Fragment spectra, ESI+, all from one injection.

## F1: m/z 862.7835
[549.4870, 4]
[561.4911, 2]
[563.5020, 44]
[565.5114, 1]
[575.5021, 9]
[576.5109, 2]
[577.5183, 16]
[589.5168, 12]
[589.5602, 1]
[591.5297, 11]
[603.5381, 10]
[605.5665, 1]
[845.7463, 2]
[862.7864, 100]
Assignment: Level 3: TG 51:2 | C54H100O6 | [M+NH4]+. RT 11.3 min.
Assigned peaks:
  862.7864 precursor
  603.5381 C39H71O4+
  589.5168 C38H69O4+
  577.5183 C37H69O4+
  575.5021 C37H67O4+
  563.5020 C36H67O4+
  561.4911 C36H65O4+
  549.4870 C35H65O4+

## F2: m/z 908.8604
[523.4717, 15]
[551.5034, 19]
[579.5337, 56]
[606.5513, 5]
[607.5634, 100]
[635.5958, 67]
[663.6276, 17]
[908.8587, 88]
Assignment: Level 3: TG 54:0 | C57H110O6 | [M+NH4]+. RT 11.3 min.
Assigned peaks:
  908.8587 precursor
  663.6276 C43H83O4+
  635.5958 C41H79O4+
  607.5634 C39H75O4+
  579.5337 C37H71O4+
  551.5034 C35H67O4+
  523.4717 C33H63O4+

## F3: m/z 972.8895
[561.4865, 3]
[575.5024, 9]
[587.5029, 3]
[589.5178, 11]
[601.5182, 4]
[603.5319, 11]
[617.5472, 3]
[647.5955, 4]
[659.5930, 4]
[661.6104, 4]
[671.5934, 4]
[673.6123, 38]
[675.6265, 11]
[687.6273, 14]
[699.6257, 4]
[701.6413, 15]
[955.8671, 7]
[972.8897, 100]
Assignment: Lipid: TG 59:3 (C62H114O6, [M+NH4]+). RT 11.3 min.
Assigned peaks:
  972.8897 precursor
  955.8671 C62H115O6+
  701.6413 C46H85O4+
  699.6257 C46H83O4+
  687.6273 C45H83O4+
  675.6265 C44H83O4+
  673.6123 C44H81O4+
  661.6104 C43H81O4+
  647.5955 C42H79O4+
  617.5472 C40H73O4+
  603.5319 C39H71O4+
  601.5182 C39H69O4+
  589.5178 C38H69O4+
  587.5029 C38H67O4+
  575.5024 C37H67O4+
  561.4865 C36H65O4+

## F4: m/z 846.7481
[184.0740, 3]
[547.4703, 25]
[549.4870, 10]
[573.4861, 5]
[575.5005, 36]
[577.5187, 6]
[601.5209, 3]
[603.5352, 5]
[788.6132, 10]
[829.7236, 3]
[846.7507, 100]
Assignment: Level 3: TG 50:3 | C53H96O6 | [M+NH4]+. Sum composition; the individual chains are not resolved. RT 11.4 min.
Assigned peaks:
  846.7507 precursor
  603.5352 C39H71O4+
  601.5209 C39H69O4+
  577.5187 C37H69O4+
  575.5005 C37H67O4+
  573.4861 C37H65O4+
  549.4870 C35H65O4+
  547.4703 C35H63O4+

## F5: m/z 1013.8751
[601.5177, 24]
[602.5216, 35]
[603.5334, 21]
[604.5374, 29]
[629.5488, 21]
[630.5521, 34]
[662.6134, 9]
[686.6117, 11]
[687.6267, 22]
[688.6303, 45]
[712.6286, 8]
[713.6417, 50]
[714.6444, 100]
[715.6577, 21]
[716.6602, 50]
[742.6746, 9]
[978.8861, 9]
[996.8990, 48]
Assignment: Unknown. RT 11.4 min.

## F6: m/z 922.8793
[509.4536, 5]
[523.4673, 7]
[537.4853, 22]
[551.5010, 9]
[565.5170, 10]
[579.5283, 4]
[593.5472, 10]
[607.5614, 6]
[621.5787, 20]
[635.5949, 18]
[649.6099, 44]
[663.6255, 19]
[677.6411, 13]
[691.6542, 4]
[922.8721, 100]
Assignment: triacylglycerol; TG 55:0; C58H112O6; [M+NH4]+. RT 11.4 min.
Assigned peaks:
  922.8721 precursor
  677.6411 C44H85O4+
  663.6255 C43H83O4+
  649.6099 C42H81O4+
  635.5949 C41H79O4+
  621.5787 C40H77O4+
  565.5170 C36H69O4+
  551.5010 C35H67O4+
  537.4853 C34H65O4+

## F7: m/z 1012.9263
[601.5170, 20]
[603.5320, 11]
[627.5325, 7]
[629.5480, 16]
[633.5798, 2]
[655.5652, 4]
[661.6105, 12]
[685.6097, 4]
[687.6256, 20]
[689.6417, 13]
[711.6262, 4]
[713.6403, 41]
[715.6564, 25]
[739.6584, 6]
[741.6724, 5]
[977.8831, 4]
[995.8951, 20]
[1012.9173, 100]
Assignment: Lipid: TG 62:4 (C65H118O6, [M+NH4]+). RT 11.4 min.
Assigned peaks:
  1012.9173 precursor
  995.8951 C65H119O6+
  741.6724 C49H89O4+
  739.6584 C49H87O4+
  715.6564 C47H87O4+
  711.6262 C47H83O4+
  689.6417 C45H85O4+
  687.6256 C45H83O4+
  685.6097 C45H81O4+
  661.6105 C43H81O4+
  655.5652 C43H75O4+
  633.5798 C41H77O4+
  629.5480 C41H73O4+
  627.5325 C41H71O4+
  603.5320 C39H71O4+
  601.5170 C39H69O4+

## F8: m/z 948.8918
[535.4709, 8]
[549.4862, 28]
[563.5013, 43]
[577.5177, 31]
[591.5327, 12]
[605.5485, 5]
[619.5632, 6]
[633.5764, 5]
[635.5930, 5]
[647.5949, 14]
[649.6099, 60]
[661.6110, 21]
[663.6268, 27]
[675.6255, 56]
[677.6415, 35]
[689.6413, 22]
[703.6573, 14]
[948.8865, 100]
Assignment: triacylglycerol; TG 57:1; C60H114O6; [M+NH4]+. RT 11.5 min.
Assigned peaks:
  948.8865 precursor
  703.6573 C46H87O4+
  689.6413 C45H85O4+
  677.6415 C44H85O4+
  675.6255 C44H83O4+
  663.6268 C43H83O4+
  661.6110 C43H81O4+
  649.6099 C42H81O4+
  647.5949 C42H79O4+
  619.5632 C40H75O4+
  605.5485 C39H73O4+
  591.5327 C38H71O4+
  577.5177 C37H69O4+
  563.5013 C36H67O4+
  549.4862 C35H65O4+
  535.4709 C34H63O4+

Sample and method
Sample origin: Homo sapiens
Material: cultured liver cells
Strain: HepG2
Method: positive mode QTOF
Title: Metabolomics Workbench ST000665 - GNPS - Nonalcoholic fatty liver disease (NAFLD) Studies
